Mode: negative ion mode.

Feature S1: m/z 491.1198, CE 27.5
61.9883,2.4 65.0396,9.9 [C5H5-] 67.0190,5.0 [C4H3O-] 71.0137,2.4 109.0295,100.0 [C6H5O2-]
119.0501,3.1 132.0216,6.3 133.0292,3.3 134.0374,19.1 [C8H6O2-•] 135.0088,12.1
149.0608,3.0 153.0194,93.9 [C7H5O4-] 160.0166,39.3 175.0400,43.3 [C10H7O3-] 193.0506,10.2 [C10H9O4-]
315.0723,2.4 337.0933,18.8 [C16H17O8- loss of C7H6O4] 416.1339,2.7 431.1596,4.4 447.1313,2.9
491.1192,25.6 [C23H23O12- precursor]
ID: Likely formula C23H24O12 ([M-H]-, ion C23H23O12-).

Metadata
Source given for the study: Zea mays
MS platform: Q Exactive
Data set: Reference metabolome of Zea mays, several tissues, redundant spectra removed
